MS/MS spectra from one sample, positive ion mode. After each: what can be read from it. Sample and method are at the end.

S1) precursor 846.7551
msms = [(93.070, 25, "C7H9+"), (95.085, 100, "C7H11+"), (97.101, 40, "C7H13+"), (107.086, 24, "C8H11+"), (109.101, 64, "C8H13+"), (111.081, 18, "C7H11O+"), (111.117, 19, "C8H15+"), (121.101, 85, "C9H13+"), (123.117, 39, "C9H15+"), (135.117, 77, "C10H15+"), (137.133, 23, "C10H17+"), (149.133, 32, "C11H17+"), (184.074, 50), (219.211, 30, "C16H27+"), (237.222, 31, "C16H29O+"), (265.253, 20, "C18H33O+"), (311.259, 23, "C19H35O3+"), (339.290, 21, "C21H39O3+"), (547.473, 51, "C35H63O4+"), (549.488, 41, "C35H65O4+"), (573.488, 17, "C37H65O4+"), (575.504, 96, "C37H67O4+")]
-> triacylglycerol; TG 50:3; C53H96O6; [M+NH4]+. RT = 4198 s

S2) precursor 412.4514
msms = [(282.316, 66, "C19H40N+"), (283.323, 6), (284.331, 30, "C19H42N+"), (300.326, 100, "C19H42NO+"), (412.452, 46, "C27H58NO+ (precursor)")]
-> Likely formula C27H58NO ([M]+, ion C27H58NO+). RT = 4018 s

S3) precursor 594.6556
msms = [(272.295, 42, "C17H38NO+"), (282.316, 13, "C19H40N+"), (300.327, 77, "C19H42NO+"), (310.347, 32, "C21H44N+"), (338.379, 14, "C23H48N+"), (340.394, 15, "C23H50N+"), (352.394, 7, "C24H50N+"), (356.389, 20, "C23H50NO+"), (436.489, 3, "C30H62N+"), (464.519, 4, "C32H66N+"), (506.567, 4, "C35H72N+ (loss of C5H12O)"), (576.646, 5, "C40H82N+ (loss of H2O)"), (594.656, 100, "C40H84NO+ (precursor)")]
-> The ion is C40H84NO+. RT = 4416 s

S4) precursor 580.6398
msms = [(296.332, 6, "C20H42N+"), (300.327, 87, "C19H42NO+"), (324.363, 6, "C22H46N+"), (338.379, 7, "C23H48N+"), (562.630, 6, "C39H80N+ (loss of H2O)"), (580.640, 100, "C39H82NO+ (precursor)")]
-> Likely formula C39H81NO ([M+H]+, ion C39H82NO+). Class: Organonitrogen compounds. RT = 4409 s

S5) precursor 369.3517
msms = [(95.085, 5, "C7H11+"), (109.101, 6, "C8H13+"), (121.101, 3, "C9H13+"), (123.117, 4, "C9H15+"), (135.117, 11, "C10H15+"), (147.117, 14, "C11H15+"), (149.133, 6, "C11H17+"), (161.133, 14, "C12H17+"), (163.149, 3, "C12H19+"), (175.149, 6, "C13H19+"), (189.164, 5, "C14H21+"), (203.180, 4, "C15H23+"), (215.180, 5, "C16H23+"), (229.196, 3, "C17H25+"), (233.227, 4, "C17H29+"), (243.211, 6, "C18H27+"), (247.243, 3, "C18H31+"), (257.227, 4, "C19H29+"), (259.243, 6, "C19H31+"), (273.258, 3, "C20H33+ (loss of C7H12)"), (287.274, 4, "C21H35+ (loss of C6H10)"), (369.353, 100, "C27H45+ (precursor)")]
-> The ion is C27H45+. RT = 4358 s

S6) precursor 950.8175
msms = [(91.054, 34, "C7H7+"), (93.070, 36, "C7H9+"), (95.085, 75, "C7H11+"), (105.070, 29, "C8H9+"), (107.086, 28, "C8H11+"), (109.101, 48, "C8H13+"), (119.086, 31, "C9H11+"), (121.101, 58, "C9H13+"), (123.117, 26, "C9H15+"), (131.086, 39, "C10H11+"), (133.101, 32, "C10H13+"), (135.117, 48, "C10H15+"), (145.101, 34, "C11H13+"), (159.117, 26, "C12H15+"), (265.253, 34, "C18H33O+"), (339.291, 39, "C21H39O3+"), (577.520, 59, "C37H69O4+"), (601.521, 28, "C39H69O4+"), (603.535, 100, "C39H71O4+"), (627.534, 31, "C41H71O4+"), (651.535, 97, "C43H71O4+"), (677.551, 41, "C45H73O4+")]
-> Lipid: TG 58:7 (C61H104O6, [M+NH4]+). Sum composition; the individual chains are not resolved. RT = 4247 s

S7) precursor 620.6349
msms = [(95.085, 11, "C7H11+"), (109.101, 7, "C8H13+"), (282.316, 8, "C19H40N+"), (298.311, 23, "C19H40NO+"), (326.343, 6, "C21H44NO+"), (338.379, 100, "C23H48N+"), (354.374, 26, "C23H48NO+"), (364.395, 12, "C25H50N+"), (382.405, 70, "C25H52NO+")]
-> The ion is C41H82NO2+. RT = 4262 s

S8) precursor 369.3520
msms = [(95.085, 4, "C7H11+"), (109.101, 6, "C8H13+"), (121.101, 3, "C9H13+"), (123.117, 4, "C9H15+"), (135.117, 10, "C10H15+"), (147.117, 14, "C11H15+"), (149.133, 5, "C11H17+"), (161.133, 13, "C12H17+"), (163.149, 2, "C12H19+"), (175.148, 6, "C13H19+"), (189.164, 4, "C14H21+"), (203.180, 4, "C15H23+"), (215.180, 5, "C16H23+"), (229.196, 4, "C17H25+"), (233.227, 4, "C17H29+"), (243.211, 7, "C18H27+"), (247.243, 3, "C18H31+"), (257.227, 4, "C19H29+"), (259.243, 6, "C19H31+"), (273.258, 3, "C20H33+ (loss of C7H12)"), (287.274, 5, "C21H35+ (loss of C6H10)"), (369.352, 100, "C27H45+ (precursor)")]
-> The ion is C27H45+. RT = 4297 s

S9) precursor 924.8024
msms = [(91.054, 26, "C7H7+"), (93.070, 22, "C7H9+"), (95.086, 56, "C7H11+"), (105.070, 22, "C8H9+"), (107.086, 21, "C8H11+"), (109.101, 39, "C8H13+"), (119.086, 27, "C9H11+"), (121.101, 37, "C9H13+"), (123.117, 20, "C9H15+"), (131.086, 31, "C10H11+"), (133.102, 24, "C10H13+"), (135.117, 33, "C10H15+"), (145.102, 23, "C11H13+"), (159.117, 20, "C12H15+"), (201.164, 22, "C15H21+"), (265.253, 33, "C18H33O+"), (313.253, 25, "C22H33O+"), (339.290, 42, "C21H39O3+"), (577.520, 100, "C37H69O4+"), (603.536, 46, "C39H71O4+"), (625.520, 80, "C41H69O4+"), (651.536, 54, "C43H71O4+")]
-> Level 3: TG 56:6 | C59H102O6 | [M+NH4]+. RT = 4239 s

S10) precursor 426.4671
msms = [(338.379, 88, "C23H48N+ (loss of C5H12O)"), (339.385, 10), (340.394, 8, "C23H50N+ (loss of C5H10O)"), (356.389, 66, "C23H50NO+ (loss of C5H10)"), (426.467, 100, "C28H60NO+ (precursor)")]
-> The ion is C28H60NO+. Class: Organonitrogen compounds. RT = 4098 s

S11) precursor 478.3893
msms = [(95.085, 31, "C7H11+"), (102.128, 100, "C6H16N+"), (109.102, 45, "C8H13+"), (123.117, 52, "C9H15+"), (183.136, 33), (358.119, 40)]
-> The ion is C29H52NO4+. RT = 4157 s.
Structure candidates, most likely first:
C=C(CC=C(C)CCC=C(C)C)CCC(C)(C)C=CCCC(C)=CCOC(CO)C(=O)OC as [M+NH4]+ 0.08
COC(=O)CCC1(C)C(C(=O)OC)=CCC2C1CCC1(C)C(C(C)CCCC(C)C)CCC21 as [M+NH4]+ 0.04
CCCOC1(C(=O)O)CC2(C)C(CCC3C2CCC2(C)C(NCCCC(C)C)CCC32)CC1O as [M+H]+ 0.04
CC(=O)OC1CCC2CCC3C4CCC(C(C)CCCC(C)C)C4(C)CCC3C2(C(=O)O)C1 as [M+NH4]+ 0.03
not listed 0.81

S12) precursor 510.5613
msms = [(272.295, 100, "C17H38NO+"), (282.316, 10, "C19H40N+"), (300.327, 37, "C19H42NO+"), (338.379, 24, "C23H48N+"), (340.394, 14, "C23H50N+"), (356.389, 35, "C23H50NO+"), (510.560, 26, "C34H72NO+ (precursor)")]
-> Likely formula C34H72NO ([M]+, ion C34H72NO+). RT = 4298 s.
Structure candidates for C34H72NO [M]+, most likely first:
CCCCCCCCCCCCCCCCC[N+](CCO)(CCCC)CCCCCCCCCCC (in silico) 0.14
not listed 0.86

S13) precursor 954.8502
msms = [(91.054, 18, "C7H7+"), (93.070, 17, "C7H9+"), (95.085, 47, "C7H11+"), (97.101, 19, "C7H13+"), (105.070, 20, "C8H9+"), (109.101, 36, "C8H13+"), (119.086, 23, "C9H11+"), (121.101, 25, "C9H13+"), (123.117, 21, "C9H15+"), (131.086, 28, "C10H11+"), (133.101, 18, "C10H13+"), (135.117, 18, "C10H15+"), (145.101, 20, "C11H13+"), (201.164, 15, "C15H21+"), (341.307, 23, "C24H39N+•"), (579.536, 33, "C37H71O4+"), (605.552, 33, "C39H73O4+"), (607.566, 53, "C39H75O4+"), (633.581, 17, "C41H77O4+"), (653.551, 100, "C43H73O4+"), (655.567, 29, "C43H75O4+"), (681.583, 31, "C45H77O4+")]
-> The ion is C61H112NO6+. RT = 4321 s

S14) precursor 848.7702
msms = [(95.085, 16, "C7H11+"), (97.101, 8, "C7H13+"), (109.101, 12, "C8H13+"), (111.117, 5, "C8H15+"), (121.101, 10, "C9H13+"), (123.117, 9, "C9H15+"), (135.117, 10, "C10H15+"), (137.133, 5, "C10H17+"), (149.133, 6, "C11H17+"), (184.074, 8), (237.222, 9, "C16H29O+"), (239.237, 8, "C16H31O+"), (247.242, 4, "C18H31+"), (265.253, 17, "C18H33O+"), (549.488, 100, "C35H65O4+"), (550.493, 22), (575.504, 49, "C37H67O4+"), (576.508, 12), (577.519, 59, "C37H69O4+"), (578.523, 14), (603.535, 19, "C39H71O4+")]
-> [M+NH4]+ of TG 50:2, C53H98O6 (rule-based lipid annotation). Only the total of carbons and double bonds is known. RT = 4238 s

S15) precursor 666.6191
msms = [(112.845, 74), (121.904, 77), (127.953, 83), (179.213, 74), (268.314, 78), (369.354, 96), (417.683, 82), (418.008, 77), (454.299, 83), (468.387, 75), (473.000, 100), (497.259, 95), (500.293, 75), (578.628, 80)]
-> CE 18:2, C45H76O2, [M+NH4]+; cholesteryl ester by its class-specific fragments. RT = 4359 s

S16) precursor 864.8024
msms = [(95.085, 16, "C7H11+"), (97.101, 9, "C7H13+"), (109.101, 14, "C8H13+"), (111.117, 4, "C8H15+"), (121.101, 4, "C9H13+"), (123.117, 9, "C9H15+"), (135.117, 6, "C10H15+"), (137.133, 5, "C10H17+"), (184.074, 13), (239.237, 12, "C16H31O+"), (265.253, 8, "C18H33O+"), (313.275, 4, "C19H37O3+"), (551.505, 18, "C35H67O4+"), (563.504, 39, "C36H67O4+"), (565.519, 66, "C36H69O4+"), (577.519, 58, "C37H69O4+"), (579.535, 24, "C37H71O4+"), (591.535, 100, "C38H71O4+"), (593.552, 5, "C38H73O4+"), (605.551, 11, "C39H73O4+"), (681.640, 7, "C43H85O5+")]
-> triacylglycerol; TG 51:1; C54H102O6; [M+NH4]+. RT = 4304 s

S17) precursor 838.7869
msms = [(95.085, 5, "C7H11+"), (109.101, 5, "C8H13+"), (146.982, 13), (184.074, 33), (239.238, 5, "C16H31O+"), (537.489, 12, "C34H65O4+"), (551.505, 20, "C35H67O4+"), (565.520, 44, "C36H69O4+"), (579.535, 10, "C37H71O4+"), (654.616, 14), (655.620, 100), (779.614, 33)]
-> Level 3: TG 49:0 | C52H100O6 | [M+NH4]+. Sum composition; the individual chains are not resolved. RT = 4308 s

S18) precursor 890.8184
msms = [(95.085, 15, "C7H11+"), (97.101, 9, "C7H13+"), (109.101, 12, "C8H13+"), (111.117, 4, "C8H15+"), (121.101, 8, "C9H13+"), (123.117, 7, "C9H15+"), (135.117, 9, "C10H15+"), (137.133, 4, "C10H17+"), (149.133, 4, "C11H17+"), (184.074, 5), (239.238, 4, "C16H31O+"), (265.253, 14, "C18H33O+"), (279.268, 4, "C19H35O+"), (563.505, 7, "C36H67O4+"), (577.520, 34, "C37H69O4+"), (589.520, 24, "C38H69O4+"), (591.536, 100, "C38H71O4+"), (603.535, 26, "C39H71O4+"), (605.551, 25, "C39H73O4+"), (617.551, 35, "C40H73O4+"), (619.565, 5, "C40H75O4+")]
-> [M+NH4]+ of TG 53:2, C56H104O6 (rule-based lipid annotation). Only the total of carbons and double bonds is known. RT = 4305 s

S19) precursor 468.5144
msms = [(338.379, 74, "C23H48N+"), (339.387, 5), (340.394, 33, "C23H50N+"), (356.389, 100, "C23H50NO+"), (424.488, 4, "C29H62N+ (loss of C2H4O)"), (468.514, 79, "C31H66NO+ (precursor)")]
-> Likely formula C31H66NO ([M]+, ion C31H66NO+). RT = 4209 s

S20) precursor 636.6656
msms = [(97.101, 5, "C7H13+"), (268.300, 100, "C18H38N+"), (284.296, 13, "C18H38NO+"), (285.299, 5), (286.312, 5, "C18H40NO+"), (340.359, 9, "C22H46NO+"), (352.386, 4), (368.389, 32, "C24H50NO+"), (618.656, 22, "C42H84NO+ (loss of H2O)")]
-> Likely formula C42H85NO2 ([M+H]+, ion C42H86NO2+). RT = 4037 s.
Structure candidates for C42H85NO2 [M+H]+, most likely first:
N-[(2S,3R)-3-hydroxyoctadecan-2-yl]tetracosanamide, CCCCCCCCCCCCCCCCCCCCCCCC(=O)NC(C)C(O)CCCCCCCCCCCCCCC 0.12
CCCCCCCCCCCCCCCCCCCCCCCC(=O)NCCC(O)CCCCCCCCCCCCCCC (in silico) 0.05
N-(1-hydroxyoctadecan-2-yl)tetracosanamide, CCCCCCCCCCCCCCCCCCCCCCCC(=O)NC(CO)CCCCCCCCCCCCCCCC 0.03
not listed 0.80

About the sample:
Sample origin: Homo sapiens
Mass spectrometer: LTQ Orbitrap Velos
Preparation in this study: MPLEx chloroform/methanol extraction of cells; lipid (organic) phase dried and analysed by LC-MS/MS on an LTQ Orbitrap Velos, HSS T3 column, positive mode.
Run details: method: lipidomics LC-MS/MS, positive mode, HSS T3, LTQ Orbitrap Velos; time: 24 h; material: primary lung fibroblasts; treatment: mock infection (no virus)
Study: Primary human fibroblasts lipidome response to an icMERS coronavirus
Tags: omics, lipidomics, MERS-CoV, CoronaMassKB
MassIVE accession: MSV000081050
